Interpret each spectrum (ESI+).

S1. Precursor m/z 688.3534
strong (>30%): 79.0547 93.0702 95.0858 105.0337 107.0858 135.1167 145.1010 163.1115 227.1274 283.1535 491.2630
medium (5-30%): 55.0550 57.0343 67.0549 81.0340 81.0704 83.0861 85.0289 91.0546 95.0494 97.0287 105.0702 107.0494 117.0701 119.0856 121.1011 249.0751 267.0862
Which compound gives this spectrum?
Likely formula C33H50O14 ([M+NH4]+, ion C33H54NO14+). Confidence 0.93. Collision energy 27.5.
Peaks: m/z 491.2630 C27H39O8+; m/z 283.1535 C15H23O5+; m/z 267.0862 C13H15O6+; m/z 249.0751 C13H13O5+; m/z 227.1274 C12H19O4+; m/z 163.1115 C11H15O+; m/z 145.1010 C11H13+; m/z 135.1167 C10H15+; m/z 121.1011 C9H13+; m/z 119.0856 C9H11+; m/z 117.0701 C9H9+; m/z 107.0858 C8H11+; m/z 107.0494 C7H7O+; m/z 105.0702 C8H9+; m/z 105.0337 C7H5O+; m/z 97.0287 C5H5O2+; m/z 95.0858 C7H11+; m/z 95.0494 C6H7O+; m/z 93.0702 C7H9+; m/z 91.0546 C7H7+; m/z 85.0289 C4H5O2+; m/z 83.0861 C6H11+; m/z 81.0704 C6H9+; m/z 81.0340 C5H5O+; m/z 79.0547 C6H7+; m/z 67.0549 C5H7+; m/z 57.0343 C3H5O+; m/z 55.0550 C4H7+

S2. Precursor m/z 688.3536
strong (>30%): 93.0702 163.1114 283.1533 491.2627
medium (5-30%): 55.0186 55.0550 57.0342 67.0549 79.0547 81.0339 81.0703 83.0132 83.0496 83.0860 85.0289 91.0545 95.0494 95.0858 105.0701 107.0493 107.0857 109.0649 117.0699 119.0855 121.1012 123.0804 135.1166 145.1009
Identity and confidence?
Likely formula C33H50O14 ([M+NH4]+, ion C33H54NO14+). Confidence 0.94. Collision energy 27.5.
Peaks: m/z 491.2627 C27H39O8+; m/z 283.1533 C15H23O5+; m/z 163.1114 C11H15O+; m/z 145.1009 C11H13+; m/z 135.1166 C10H15+; m/z 123.0804 C8H11O+; m/z 121.1012 C9H13+; m/z 119.0855 C9H11+; m/z 117.0699 C9H9+; m/z 109.0649 C7H9O+; m/z 107.0857 C8H11+; m/z 107.0493 C7H7O+; m/z 105.0701 C8H9+; m/z 95.0858 C7H11+; m/z 95.0494 C6H7O+; m/z 93.0702 C7H9+; m/z 91.0545 C7H7+; m/z 85.0289 C4H5O2+; m/z 83.0860 C6H11+; m/z 83.0496 C5H7O+; m/z 83.0132 C4H3O2+; m/z 81.0703 C6H9+; m/z 81.0339 C5H5O+; m/z 79.0547 C6H7+; m/z 67.0549 C5H7+; m/z 57.0342 C3H5O+; m/z 55.0550 C4H7+; m/z 55.0186 C3H3O+

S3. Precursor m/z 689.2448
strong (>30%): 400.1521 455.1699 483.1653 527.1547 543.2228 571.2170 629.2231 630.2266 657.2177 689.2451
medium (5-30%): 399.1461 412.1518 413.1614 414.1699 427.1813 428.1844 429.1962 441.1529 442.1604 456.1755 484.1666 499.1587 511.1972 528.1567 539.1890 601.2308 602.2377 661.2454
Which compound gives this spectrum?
Unassigned. Collision energy 27.5.

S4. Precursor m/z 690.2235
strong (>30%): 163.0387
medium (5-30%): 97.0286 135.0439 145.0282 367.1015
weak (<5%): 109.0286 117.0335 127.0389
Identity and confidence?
Likely formula C29H36O18 ([M+NH4]+, ion C29H40NO18+). Confidence 0.99. Collision energy 27.5.
Peaks: m/z 367.1015 C17H19O9+; m/z 163.0387 C9H7O3+; m/z 145.0282 C9H5O2+; m/z 135.0439 C8H7O2+; m/z 127.0389 C6H7O3+; m/z 117.0335 C8H5O+; m/z 109.0286 C6H5O2+; m/z 97.0286 C5H5O2+

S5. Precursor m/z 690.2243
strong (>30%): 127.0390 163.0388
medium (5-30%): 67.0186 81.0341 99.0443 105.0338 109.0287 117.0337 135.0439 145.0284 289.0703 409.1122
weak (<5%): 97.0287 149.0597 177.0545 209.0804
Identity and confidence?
Likely formula C29H36O18 ([M+NH4]+, ion C29H40NO18+). Class: Carboxylic acids and derivatives. Confidence 0.96. Collision energy 27.5.
Peaks: m/z 409.1122 C19H21O10+; m/z 289.0703 C15H13O6+; m/z 209.0804 C11H13O4+; m/z 177.0545 C10H9O3+; m/z 163.0388 C9H7O3+; m/z 149.0597 C9H9O2+; m/z 145.0284 C9H5O2+; m/z 135.0439 C8H7O2+; m/z 127.0390 C6H7O3+; m/z 117.0337 C8H5O+; m/z 109.0287 C6H5O2+; m/z 105.0338 C7H5O+; m/z 99.0443 C5H7O2+; m/z 97.0287 C5H5O2+; m/z 81.0341 C5H5O+; m/z 67.0186 C4H3O+

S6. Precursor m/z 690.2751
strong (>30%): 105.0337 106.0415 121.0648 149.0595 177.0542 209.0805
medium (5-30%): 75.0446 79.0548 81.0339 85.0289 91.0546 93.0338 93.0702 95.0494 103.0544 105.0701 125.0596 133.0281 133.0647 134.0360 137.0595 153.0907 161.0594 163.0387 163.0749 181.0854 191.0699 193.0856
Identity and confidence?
Likely formula C34H40O14 ([M+NH4]+, ion C34H44NO14+). Confidence 0.98. Collision energy 27.5.
Peaks: m/z 209.0805 C11H13O4+; m/z 193.0856 C11H13O3+; m/z 191.0699 C11H11O3+; m/z 181.0854 C10H13O3+; m/z 177.0542 C10H9O3+; m/z 163.0749 C10H11O2+; m/z 163.0387 C9H7O3+; m/z 161.0594 C10H9O2+; m/z 153.0907 C9H13O2+; m/z 149.0595 C9H9O2+; m/z 137.0595 C8H9O2+; m/z 133.0647 C9H9O+; m/z 133.0281 C8H5O2+; m/z 125.0596 C7H9O2+; m/z 121.0648 C8H9O+; m/z 106.0415 C7H6O+•; m/z 105.0701 C8H9+; m/z 105.0337 C7H5O+; m/z 103.0544 C8H7+; m/z 95.0494 C6H7O+; m/z 93.0702 C7H9+; m/z 93.0338 C6H5O+; m/z 91.0546 C7H7+; m/z 85.0289 C4H5O2+; m/z 81.0339 C5H5O+; m/z 79.0548 C6H7+; m/z 75.0446 C3H7O2+

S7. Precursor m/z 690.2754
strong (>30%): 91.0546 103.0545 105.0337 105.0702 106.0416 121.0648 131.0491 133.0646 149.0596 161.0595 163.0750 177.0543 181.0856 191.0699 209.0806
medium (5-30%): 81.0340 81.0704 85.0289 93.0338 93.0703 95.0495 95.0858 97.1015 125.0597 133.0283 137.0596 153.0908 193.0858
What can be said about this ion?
Likely formula C34H40O14 ([M+NH4]+, ion C34H44NO14+). Confidence 0.99. Collision energy 27.5.
Peaks: m/z 209.0806 C11H13O4+; m/z 193.0858 C11H13O3+; m/z 191.0699 C11H11O3+; m/z 181.0856 C10H13O3+; m/z 177.0543 C10H9O3+; m/z 163.0750 C10H11O2+; m/z 161.0595 C10H9O2+; m/z 153.0908 C9H13O2+; m/z 149.0596 C9H9O2+; m/z 137.0596 C8H9O2+; m/z 133.0646 C9H9O+; m/z 133.0283 C8H5O2+; m/z 131.0491 C9H7O+; m/z 125.0597 C7H9O2+; m/z 121.0648 C8H9O+; m/z 106.0416 C7H6O+•; m/z 105.0702 C8H9+; m/z 105.0337 C7H5O+; m/z 103.0545 C8H7+; m/z 97.1015 C7H13+; m/z 95.0858 C7H11+; m/z 95.0495 C6H7O+; m/z 93.0703 C7H9+; m/z 93.0338 C6H5O+; m/z 91.0546 C7H7+; m/z 85.0289 C4H5O2+; m/z 81.0704 C6H9+; m/z 81.0340 C5H5O+

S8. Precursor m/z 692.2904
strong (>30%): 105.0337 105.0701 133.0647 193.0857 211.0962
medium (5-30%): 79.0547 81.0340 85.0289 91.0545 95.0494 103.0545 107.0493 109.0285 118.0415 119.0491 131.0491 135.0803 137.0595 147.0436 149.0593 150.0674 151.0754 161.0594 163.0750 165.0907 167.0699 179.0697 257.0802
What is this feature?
Likely formula C34H42O14 ([M+NH4]+, ion C34H46NO14+). Confidence 0.99. Collision energy 27.5.
Peaks: m/z 257.0802 C15H13O4+; m/z 211.0962 C11H15O4+; m/z 193.0857 C11H13O3+; m/z 179.0697 C10H11O3+; m/z 167.0699 C9H11O3+; m/z 165.0907 C10H13O2+; m/z 163.0750 C10H11O2+; m/z 161.0594 C10H9O2+; m/z 151.0754 C9H11O2+; m/z 150.0674 C9H10O2+•; m/z 149.0593 C9H9O2+; m/z 147.0436 C9H7O2+; m/z 137.0595 C8H9O2+; m/z 135.0803 C9H11O+; m/z 133.0647 C9H9O+; m/z 131.0491 C9H7O+; m/z 119.0491 C8H7O+; m/z 118.0415 C8H6O+•; m/z 109.0285 C6H5O2+; m/z 107.0493 C7H7O+; m/z 105.0701 C8H9+; m/z 105.0337 C7H5O+; m/z 103.0545 C8H7+; m/z 95.0494 C6H7O+; m/z 91.0545 C7H7+; m/z 85.0289 C4H5O2+; m/z 81.0340 C5H5O+; m/z 79.0547 C6H7+

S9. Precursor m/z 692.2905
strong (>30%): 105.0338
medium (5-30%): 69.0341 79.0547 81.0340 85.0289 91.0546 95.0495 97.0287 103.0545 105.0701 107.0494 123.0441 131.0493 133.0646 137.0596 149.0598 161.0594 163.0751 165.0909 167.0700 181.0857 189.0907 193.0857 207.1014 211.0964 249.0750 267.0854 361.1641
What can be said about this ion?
Likely formula C34H42O14 ([M+NH4]+, ion C34H46NO14+). Class: Lignan glycosides. Confidence 0.97. Collision energy 27.5.
Peaks: m/z 361.1641 C20H25O6+; m/z 211.0964 C11H15O4+; m/z 207.1014 C12H15O3+; m/z 193.0857 C11H13O3+; m/z 189.0907 C12H13O2+; m/z 181.0857 C10H13O3+; m/z 167.0700 C9H11O3+; m/z 165.0909 C10H13O2+; m/z 163.0751 C10H11O2+; m/z 161.0594 C10H9O2+; m/z 149.0598 C9H9O2+; m/z 137.0596 C8H9O2+; m/z 133.0646 C9H9O+; m/z 131.0493 C9H7O+; m/z 123.0441 C7H7O2+; m/z 107.0494 C7H7O+; m/z 105.0701 C8H9+; m/z 105.0338 C7H5O+; m/z 103.0545 C8H7+; m/z 97.0287 C5H5O2+; m/z 95.0495 C6H7O+; m/z 91.0546 C7H7+; m/z 85.0289 C4H5O2+; m/z 81.0340 C5H5O+; m/z 79.0547 C6H7+; m/z 69.0341 C4H5O+

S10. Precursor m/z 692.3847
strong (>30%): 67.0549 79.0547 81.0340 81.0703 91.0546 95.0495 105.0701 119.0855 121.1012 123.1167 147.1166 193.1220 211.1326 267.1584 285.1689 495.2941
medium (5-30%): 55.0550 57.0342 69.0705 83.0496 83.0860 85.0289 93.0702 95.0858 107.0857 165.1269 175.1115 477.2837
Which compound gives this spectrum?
Likely formula C33H54O14 ([M+NH4]+, ion C33H58NO14+). Confidence 0.98. Collision energy 27.5.
Peaks: m/z 495.2941 C27H43O8+; m/z 267.1584 C15H23O4+; m/z 211.1326 C12H19O3+; m/z 193.1220 C12H17O2+; m/z 175.1115 C12H15O+; m/z 165.1269 C11H17O+; m/z 147.1166 C11H15+; m/z 123.1167 C9H15+; m/z 121.1012 C9H13+; m/z 119.0855 C9H11+; m/z 107.0857 C8H11+; m/z 105.0701 C8H9+; m/z 95.0858 C7H11+; m/z 95.0495 C6H7O+; m/z 93.0702 C7H9+; m/z 91.0546 C7H7+; m/z 85.0289 C4H5O2+; m/z 83.0860 C6H11+; m/z 83.0496 C5H7O+; m/z 81.0703 C6H9+; m/z 81.0340 C5H5O+; m/z 79.0547 C6H7+; m/z 69.0705 C5H9+; m/z 67.0549 C5H7+; m/z 57.0342 C3H5O+; m/z 55.0550 C4H7+

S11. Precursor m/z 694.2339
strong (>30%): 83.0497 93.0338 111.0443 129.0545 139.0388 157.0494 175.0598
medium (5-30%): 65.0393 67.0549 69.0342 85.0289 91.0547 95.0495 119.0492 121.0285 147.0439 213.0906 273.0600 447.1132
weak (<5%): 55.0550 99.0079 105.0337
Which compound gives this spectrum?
Likely formula C32H36O16 ([M+NH4]+, ion C32H40NO16+). Confidence 0.98. Collision energy 27.5.
Peaks: m/z 447.1132 C18H23O13+; m/z 273.0600 C11H13O8+; m/z 213.0906 C14H13O2+; m/z 175.0598 C7H11O5+; m/z 157.0494 C7H9O4+; m/z 147.0439 C9H7O2+; m/z 139.0388 C7H7O3+; m/z 129.0545 C6H9O3+; m/z 121.0285 C7H5O2+; m/z 119.0492 C8H7O+; m/z 111.0443 C6H7O2+; m/z 105.0337 C7H5O+; m/z 99.0079 C4H3O3+; m/z 95.0495 C6H7O+; m/z 93.0338 C6H5O+; m/z 91.0547 C7H7+; m/z 85.0289 C4H5O2+; m/z 83.0497 C5H7O+; m/z 69.0342 C4H5O+; m/z 67.0549 C5H7+; m/z 65.0393 C5H5+; m/z 55.0550 C4H7+

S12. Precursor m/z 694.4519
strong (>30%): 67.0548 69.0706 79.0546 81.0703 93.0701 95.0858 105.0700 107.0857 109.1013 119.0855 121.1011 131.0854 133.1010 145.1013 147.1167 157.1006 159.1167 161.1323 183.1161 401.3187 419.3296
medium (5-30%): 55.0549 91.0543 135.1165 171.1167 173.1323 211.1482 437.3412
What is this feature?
Likely formula C38H60O10 ([M+NH4]+, ion C38H64NO10+). Confidence 0.97. Collision energy 27.5.
Peaks: m/z 437.3412 C30H45O2+; m/z 211.1482 C16H19+; m/z 183.1161 C14H15+; m/z 173.1323 C13H17+; m/z 171.1167 C13H15+; m/z 161.1323 C12H17+; m/z 159.1167 C12H15+; m/z 157.1006 C12H13+; m/z 147.1167 C11H15+; m/z 145.1013 C11H13+; m/z 135.1165 C10H15+; m/z 133.1010 C10H13+; m/z 131.0854 C10H11+; m/z 121.1011 C9H13+; m/z 119.0855 C9H11+; m/z 109.1013 C8H13+; m/z 107.0857 C8H11+; m/z 105.0700 C8H9+; m/z 95.0858 C7H11+; m/z 93.0701 C7H9+; m/z 91.0543 C7H7+; m/z 81.0703 C6H9+; m/z 79.0546 C6H7+; m/z 69.0706 C5H9+; m/z 67.0548 C5H7+; m/z 55.0549 C4H7+

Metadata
Species named by the depositors: Prunus persica
Instrument: Q Exactive
Study: Reference metabolome of Prunus persica, several tissues, redundant spectra removed
